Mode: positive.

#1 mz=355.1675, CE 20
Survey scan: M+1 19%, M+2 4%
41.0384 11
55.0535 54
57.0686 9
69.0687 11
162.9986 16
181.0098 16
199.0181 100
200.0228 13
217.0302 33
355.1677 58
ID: Likely formula C16H28O7 ([M+Na]+, ion C16H28NaO7+). Class: Organooxygen compounds. Elutes at 10.2 min.
Chance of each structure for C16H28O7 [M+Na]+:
  CC1CCC(C(C)C)C(OC2OC(C(=O)O)C(O)C(O)C2O)C1, p=42%
  none of these, p=58%
Annotated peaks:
  41.0384: C3H5+
  55.0535: C4H7+
  57.0686: C4H9+
  69.0687: C5H9+
  181.0098: C6H6NaO5+ (loss of C10H22O2)
  199.0181: C6H8NaO6+ (loss of C10H20O)
  217.0302: C6H10NaO7+ (loss of C10H18)
  355.1677: C16H28NaO7+ precursor

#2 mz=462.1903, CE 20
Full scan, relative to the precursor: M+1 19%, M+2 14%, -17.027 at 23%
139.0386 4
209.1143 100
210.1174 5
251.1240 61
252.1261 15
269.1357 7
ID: Likely formula C20H28O11 ([M+NH4]+, ion C20H32NO11+). Elutes at 10.7 min.
Annotated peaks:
  139.0386: C7H7O3+
  209.1143: C12H17O3+
  251.1240: C14H19O4+
  269.1357: C14H21O5+ (loss of C6H11NO6)

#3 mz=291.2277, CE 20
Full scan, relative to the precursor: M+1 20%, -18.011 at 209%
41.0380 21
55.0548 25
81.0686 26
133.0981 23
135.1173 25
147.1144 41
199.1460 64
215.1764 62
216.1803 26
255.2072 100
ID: Likely formula C19H30O2 ([M+H]+, ion C19H31O2+). Elutes at 10.7 min.
Chance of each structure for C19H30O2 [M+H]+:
  Androsterone, CC12CCC3C(CCC4CC(O)CCC43C)C1CCC2=O, p=23%
  CC12CCC(O)CC1CCC1C3CCC(=O)CC3CCC12, p=6%
  3-Hydroxyandrostan-16-one, CC12CCC3C(CCC4CC(O)CCC43C)C1CC(=O)C2, p=6%
  CC12CCC3C(CCC4(C)C(=O)CCC34)C1CCC(O)C2, p=3%
  none of these, p=62%
Annotated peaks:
  41.0380: C3H5+
  55.0548: C4H7+
  81.0686: C6H9+
  135.1173: C10H15+ (loss of C9H16O2)
  147.1144: C11H15+ (loss of C8H16O2)
  215.1764: C16H23+ (loss of C3H8O2)
  255.2072: C19H27+ (loss of 2 H2O)

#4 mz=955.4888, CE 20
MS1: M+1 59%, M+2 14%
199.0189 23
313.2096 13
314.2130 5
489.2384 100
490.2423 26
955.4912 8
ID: The ion is C50H76NaO16+. Elutes at 10.8 min.
Annotated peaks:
  313.2096: C19H30NaO2+
  955.4912: C50H76NaO16+ precursor

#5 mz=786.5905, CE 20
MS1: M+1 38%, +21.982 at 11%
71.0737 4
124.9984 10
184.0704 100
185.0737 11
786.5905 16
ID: The ion is C44H85NO8P+. Elutes at 10.9 min.
Annotated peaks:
  124.9984: C2H6O4P+
  184.0704: C5H15NO4P+
  786.5905: C44H85NO8P+ precursor

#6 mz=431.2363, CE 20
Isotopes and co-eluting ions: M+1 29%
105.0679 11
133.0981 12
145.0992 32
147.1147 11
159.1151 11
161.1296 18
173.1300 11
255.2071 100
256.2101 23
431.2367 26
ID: The ion is C25H35O6+. Class: Steroids and steroid derivatives. Elutes at 11.0 min.
Chance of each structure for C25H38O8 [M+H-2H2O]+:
  Androsterone glucuronide, CC12CCC3C(CCC4CC(OC5OC(C(=O)O)C(O)C(O)C5O)CCC43C)C1CCC2=O, p=30%
  none of these, p=70%
Annotated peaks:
  105.0679: C8H9+
  145.0992: C11H13+
  147.1147: C11H15+
  159.1151: C12H15+
  173.1300: C13H17+
  255.2071: C19H27+ (loss of C6H8O6)
  431.2367: C25H35O6+ precursor

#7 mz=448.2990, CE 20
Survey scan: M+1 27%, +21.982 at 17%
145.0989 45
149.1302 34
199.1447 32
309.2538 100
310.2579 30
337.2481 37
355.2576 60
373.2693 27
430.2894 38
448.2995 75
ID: Likely formula C26H41NO5 ([M+H]+, ion C26H42NO5+). Class: Steroids and steroid derivatives. Elutes at 11.3 min.
Chance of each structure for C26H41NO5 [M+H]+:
  CC(CCC(=O)NCC(=O)O)C1CCC2C3CCC4CC(O)CCC4(C)C3CC(=O)C12C (in silico), p=15%
  7-oxo-glycolithocholate, CC(CCC(=O)NCC(=O)O)C1CCC2C3C(=O)CC4CC(O)CCC4(C)C3CCC12C, p=3%
  none of these, p=82%
Annotated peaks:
  145.0989: C11H13+
  149.1302: C11H17+
  309.2538: C23H33+ (loss of C3H9NO5)
  337.2481: C24H33O+ (loss of C2H9NO4)
  355.2576: C24H35O2+ (loss of C2H7NO3)
  373.2693: C24H37O3+ (loss of C2H5NO2)
  430.2894: C26H40NO4+ (loss of H2O)
  448.2995: C26H42NO5+ precursor

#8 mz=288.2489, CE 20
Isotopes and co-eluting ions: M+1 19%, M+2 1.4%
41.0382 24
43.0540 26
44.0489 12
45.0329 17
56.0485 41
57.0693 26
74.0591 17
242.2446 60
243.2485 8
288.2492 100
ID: Likely formula C16H33NO3 ([M+H]+, ion C16H34NO3+). Class: Carboxylic acids and derivatives. Elutes at 11.4 min.
Chance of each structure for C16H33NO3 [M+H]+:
  2-[dodecyl(2-hydroxyethyl)amino]acetic acid, CCCCCCCCCCCCN(CCO)CC(=O)O, p=50%
  none of these, p=50%
Annotated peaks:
  41.0382: C3H5+
  43.0540: C3H7+
  44.0489: C2H6N+
  45.0329: C2H5O+
  56.0485: C3H6N+
  57.0693: C4H9+
  74.0591: C3H8NO+
  242.2446: C15H32NO+ (loss of CH2O2)
  288.2492: C16H34NO3+ precursor

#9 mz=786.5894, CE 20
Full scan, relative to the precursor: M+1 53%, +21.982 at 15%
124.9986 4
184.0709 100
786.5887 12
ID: The ion is C44H85NO8P+. Class: Glycerophospholipids. Elutes at 11.5 min.
Annotated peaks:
  124.9986: C2H6O4P+
  184.0709: C5H15NO4P+
  786.5887: C44H85NO8P+ precursor

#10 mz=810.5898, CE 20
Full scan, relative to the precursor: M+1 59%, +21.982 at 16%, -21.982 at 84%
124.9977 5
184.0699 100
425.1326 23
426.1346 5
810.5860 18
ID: The ion is C46H85NO8P+. Class: Glycerophospholipids. Elutes at 12.2 min.
Annotated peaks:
  124.9977: C2H6O4P+

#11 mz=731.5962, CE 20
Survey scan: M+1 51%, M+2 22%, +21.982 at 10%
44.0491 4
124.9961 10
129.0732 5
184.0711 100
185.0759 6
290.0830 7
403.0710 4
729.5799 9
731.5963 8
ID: The ion is C41H84N2O6P+. Class: Sphingolipids. Elutes at 12.4 min.
Annotated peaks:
  44.0491: C2H6N+
  124.9961: C4HN2O3+
  184.0711: C5H15NO4P+
  731.5963: C41H84N2O6P+ precursor

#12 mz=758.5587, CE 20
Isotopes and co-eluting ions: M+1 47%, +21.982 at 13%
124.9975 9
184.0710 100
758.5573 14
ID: [M+H]+ of PC 34:2, C42H80NO8P. Elutes at 12.6 min.
Annotated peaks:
  124.9975: C2H6O4P+
  184.0710: C5H15NO4P+
  758.5573: C42H81NO8P+ precursor

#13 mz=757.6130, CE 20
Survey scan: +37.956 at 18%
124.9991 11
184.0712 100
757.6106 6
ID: Likely formula C43H85N2O6P ([M+H]+, ion C43H86N2O6P+). Class: Sphingolipids. Elutes at 12.6 min.
Annotated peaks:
  184.0712: C5H15NO4P+
  757.6106: C43H86N2O6P+ precursor

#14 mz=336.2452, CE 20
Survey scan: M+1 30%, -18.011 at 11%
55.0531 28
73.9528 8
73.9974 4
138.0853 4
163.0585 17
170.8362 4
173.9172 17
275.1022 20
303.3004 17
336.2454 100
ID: Not annotated. Elutes at 13.1 min.

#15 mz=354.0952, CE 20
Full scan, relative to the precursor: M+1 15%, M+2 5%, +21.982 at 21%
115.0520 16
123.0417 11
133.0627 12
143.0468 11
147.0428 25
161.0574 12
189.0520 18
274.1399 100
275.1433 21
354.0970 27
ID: Likely formula C16H19NO6S ([M+H]+, ion C16H20NO6S+). Elutes at 13.1 min.
Chance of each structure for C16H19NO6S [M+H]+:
  O=C(C=CC=Cc1ccc(O)c(OS(=O)(=O)O)c1)N1CCCCC1 (in silico), p=7%
  O=C(C=CC=Cc1ccc(OS(=O)(=O)O)c(O)c1)N1CCCCC1 (in silico), p=4%
  none of these, p=89%
Annotated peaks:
  115.0520: C9H7+
  123.0417: C7H7O2+
  133.0627: C9H9O+
  143.0468: C10H7O+
  147.0428: C9H7O2+
  161.0574: C10H9O2+ (loss of C6H11NO4S)
  189.0520: C11H9O3+ (loss of C5H11NO3S)
  274.1399: C16H20NO3+ (loss of SO3)
  354.0970: C16H20NO6S+ precursor

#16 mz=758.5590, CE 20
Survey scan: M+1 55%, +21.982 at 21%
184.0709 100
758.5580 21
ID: [M+H]+ of PC 34:2, C42H80NO8P. Elutes at 13.6 min.
Annotated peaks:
  184.0709: C5H15NO4P+
  758.5580: C42H81NO8P+ precursor

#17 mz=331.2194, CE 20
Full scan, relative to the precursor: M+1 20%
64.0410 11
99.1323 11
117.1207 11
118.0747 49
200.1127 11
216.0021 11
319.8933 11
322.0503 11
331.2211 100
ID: No confident match or formula. Elutes at 13.6 min.

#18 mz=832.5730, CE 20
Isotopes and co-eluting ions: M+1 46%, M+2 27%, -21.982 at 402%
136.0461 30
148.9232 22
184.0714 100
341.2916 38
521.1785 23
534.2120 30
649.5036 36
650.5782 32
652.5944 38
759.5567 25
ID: The ion is C46H84NNaO8P+. Class: Glycerophospholipids. This ion alone may not settle the call. Elutes at 14.2 min.

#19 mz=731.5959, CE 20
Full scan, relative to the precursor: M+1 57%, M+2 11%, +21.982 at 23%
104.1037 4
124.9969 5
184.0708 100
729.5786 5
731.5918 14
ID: The ion is C41H84N2O6P+. Class: Sphingolipids. Elutes at 14.3 min.
Annotated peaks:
  124.9969: C4HN2O3+
  184.0708: C5H15NO4P+

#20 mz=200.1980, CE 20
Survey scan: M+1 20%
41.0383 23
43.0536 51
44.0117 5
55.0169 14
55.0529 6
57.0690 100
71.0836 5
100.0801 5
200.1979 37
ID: The ion is C12H26NO+. Elutes at 14.5 min.
Annotated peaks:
  41.0383: C3H5+ (loss of C9H21NO)
  43.0536: C3H7+ (loss of C9H19NO)
  44.0117: CH2NO+ (loss of C11H24)
  55.0169: C3H3O+ (loss of C9H23N)
  55.0529: C4H7+ (loss of C8H19NO)
  57.0690: C4H9+ (loss of C8H17NO)
  71.0836: C5H11+ (loss of C7H15NO)
  200.1979: C12H26NO+ precursor

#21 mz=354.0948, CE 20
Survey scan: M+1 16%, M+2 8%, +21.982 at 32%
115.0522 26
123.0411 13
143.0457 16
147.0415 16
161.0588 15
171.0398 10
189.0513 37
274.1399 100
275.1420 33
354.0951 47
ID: Likely formula C16H19NO6S ([M+H]+, ion C16H20NO6S+). Elutes at 14.5 min.
Chance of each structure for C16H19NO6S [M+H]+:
  O=C(C=CC=Cc1ccc(O)c(OS(=O)(=O)O)c1)N1CCCCC1 (in silico), p=7%
  O=C(C=CC=Cc1ccc(OS(=O)(=O)O)c(O)c1)N1CCCCC1 (in silico), p=4%
  none of these, p=89%
Annotated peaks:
  115.0522: C9H7+
  147.0415: C9H7O2+
  161.0588: C10H9O2+ (loss of C6H11NO4S)
  274.1399: C16H20NO3+ (loss of SO3)
  354.0951: C16H20NO6S+ precursor

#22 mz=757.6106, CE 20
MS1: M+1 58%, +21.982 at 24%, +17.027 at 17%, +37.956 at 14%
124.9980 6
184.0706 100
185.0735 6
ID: Likely formula C43H85N2O6P ([M+H]+, ion C43H86N2O6P+). Class: Sphingolipids. Elutes at 14.6 min.
Annotated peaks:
  184.0706: C5H15NO4P+

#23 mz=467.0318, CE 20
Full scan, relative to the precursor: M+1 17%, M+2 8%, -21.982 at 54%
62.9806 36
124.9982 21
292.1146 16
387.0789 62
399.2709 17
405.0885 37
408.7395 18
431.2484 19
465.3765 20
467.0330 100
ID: Unknown. Elutes at 14.8 min.

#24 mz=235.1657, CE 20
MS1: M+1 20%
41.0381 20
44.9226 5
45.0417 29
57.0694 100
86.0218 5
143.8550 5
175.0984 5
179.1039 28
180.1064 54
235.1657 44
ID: Likely formula C15H22O2 ([M+H]+, ion C15H23O2+). Elutes at 15.1 min.
Chance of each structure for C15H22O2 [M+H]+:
  3,5-Ditert-butyl-4-hydroxybenzaldehyde, CC(C)(C)c1cc(C=O)cc(C(C)(C)C)c1O, p=22%
  3,5-Di-tert-butylsalicylaldehyde, CC(C)(C)c1cc(C=O)c(O)c(C(C)(C)C)c1, p=19%
  3,5-Di-tert-butylbenzoic acid, CC(C)(C)c1cc(C(=O)O)cc(C(C)(C)C)c1, p=3%
  none of these, p=56%
Annotated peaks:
  41.0381: C3H5+ (loss of C12H18O2)
  57.0694: C4H9+ (loss of C11H14O2)
  179.1039: C11H15O2+ (loss of C4H8)
  235.1657: C15H23O2+ precursor

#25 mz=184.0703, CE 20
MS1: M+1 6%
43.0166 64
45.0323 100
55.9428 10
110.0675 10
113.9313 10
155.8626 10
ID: The ion is C5H15NO4P+. Possibly formed in the source. Elutes at 15.3 min.
Annotated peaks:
  43.0166: C2H3O+ (loss of C3H12NO3P)
  45.0323: C2H5O+ (loss of C3H10NO3P)

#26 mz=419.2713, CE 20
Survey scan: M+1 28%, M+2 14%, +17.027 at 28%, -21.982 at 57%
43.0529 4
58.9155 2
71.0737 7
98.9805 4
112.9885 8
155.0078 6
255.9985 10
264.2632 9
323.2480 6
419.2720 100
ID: Not annotated. Elutes at 15.6 min.

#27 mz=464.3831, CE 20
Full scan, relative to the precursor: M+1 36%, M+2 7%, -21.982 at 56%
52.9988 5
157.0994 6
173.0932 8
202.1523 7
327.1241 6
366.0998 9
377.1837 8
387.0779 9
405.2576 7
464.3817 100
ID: No annotation. Elutes at 15.8 min.

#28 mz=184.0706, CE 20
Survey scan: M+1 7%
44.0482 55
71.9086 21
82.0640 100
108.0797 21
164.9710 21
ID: The ion is C5H15NO4P+. Possibly formed in the source. Elutes at 16.8 min.
Annotated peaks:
  44.0482: C2H6N+ (loss of C3H9O4P)
  82.0640: C5H8N+ (loss of H7O4P)

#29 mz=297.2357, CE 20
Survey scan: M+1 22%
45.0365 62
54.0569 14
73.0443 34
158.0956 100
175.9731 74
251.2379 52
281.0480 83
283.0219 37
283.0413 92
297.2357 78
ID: Unassigned. Elutes at 17.1 min.

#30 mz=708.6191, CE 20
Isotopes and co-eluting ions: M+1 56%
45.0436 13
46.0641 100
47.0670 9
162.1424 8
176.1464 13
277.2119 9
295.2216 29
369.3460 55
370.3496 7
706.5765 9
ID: Unknown. Elutes at 18.6 min.

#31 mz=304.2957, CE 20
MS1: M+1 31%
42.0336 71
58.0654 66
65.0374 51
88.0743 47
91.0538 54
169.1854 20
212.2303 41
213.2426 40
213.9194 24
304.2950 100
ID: The ion is C21H38N+. Class: Benzene and substituted derivatives. Elutes at 19.0 min.
Annotated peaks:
  42.0336: C2H4N+
  58.0654: C3H8N+
  65.0374: C5H5+
  91.0538: C7H7+
  304.2950: C21H38N+ precursor

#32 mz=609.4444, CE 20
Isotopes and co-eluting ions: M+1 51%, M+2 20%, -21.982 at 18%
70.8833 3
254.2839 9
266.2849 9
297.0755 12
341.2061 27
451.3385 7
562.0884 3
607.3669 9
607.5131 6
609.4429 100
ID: No annotation. Elutes at 19.1 min.

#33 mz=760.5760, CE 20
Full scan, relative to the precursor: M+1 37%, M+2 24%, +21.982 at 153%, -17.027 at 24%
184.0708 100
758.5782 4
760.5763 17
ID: [M+H]+ of PC 34:1, C42H82NO8P (rule-based lipid annotation). Only the total of carbons and double bonds is known. Elutes at 19.7 min.
Annotated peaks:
  184.0708: C5H15NO4P+
  760.5763: C42H83NO8P+ precursor

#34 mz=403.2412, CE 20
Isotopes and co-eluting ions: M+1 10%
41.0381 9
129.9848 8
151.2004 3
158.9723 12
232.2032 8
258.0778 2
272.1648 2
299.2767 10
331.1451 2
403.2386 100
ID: Not annotated. Elutes at 20.0 min.

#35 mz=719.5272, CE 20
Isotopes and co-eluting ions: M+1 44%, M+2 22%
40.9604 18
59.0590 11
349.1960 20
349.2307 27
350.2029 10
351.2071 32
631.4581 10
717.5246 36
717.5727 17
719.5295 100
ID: Unassigned. Elutes at 20.1 min.

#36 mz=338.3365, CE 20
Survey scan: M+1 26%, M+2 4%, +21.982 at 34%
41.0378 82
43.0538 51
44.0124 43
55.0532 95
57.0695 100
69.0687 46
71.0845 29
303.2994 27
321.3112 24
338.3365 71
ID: Likely formula C22H43NO ([M+H]+, ion C22H44NO+). Elutes at 20.8 min.
Annotated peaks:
  41.0378: C3H5+
  43.0538: C3H7+
  44.0124: CH2NO+
  55.0532: C4H7+
  57.0695: C4H9+
  69.0687: C5H9+
  71.0845: C5H11+
  321.3112: C22H41O+ (loss of NH3)
  338.3365: C22H44NO+ precursor

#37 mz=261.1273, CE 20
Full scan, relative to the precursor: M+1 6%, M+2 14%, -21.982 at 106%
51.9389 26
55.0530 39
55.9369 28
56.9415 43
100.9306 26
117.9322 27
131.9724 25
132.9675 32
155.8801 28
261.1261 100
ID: Unknown. Elutes at 21.5 min.

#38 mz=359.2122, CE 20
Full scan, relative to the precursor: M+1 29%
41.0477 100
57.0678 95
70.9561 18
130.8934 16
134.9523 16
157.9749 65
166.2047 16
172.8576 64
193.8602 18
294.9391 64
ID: Not annotated. Elutes at 21.7 min.

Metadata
Organism or sample type: Homo sapiens
MS platform: Bruker TIMS tof MS
Study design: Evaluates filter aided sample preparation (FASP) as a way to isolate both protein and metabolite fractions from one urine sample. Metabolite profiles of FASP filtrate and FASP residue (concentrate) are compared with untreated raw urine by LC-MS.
Extract: untreated raw urine
Material: urine
This injection: factor: Metabolite peak Area; chromatography: Reversed phase; Bruker Intensity Solo 1.8 C18-2 (2.1 × 100 mm 1.8 μm 90 Å); sample source: Urine
Project: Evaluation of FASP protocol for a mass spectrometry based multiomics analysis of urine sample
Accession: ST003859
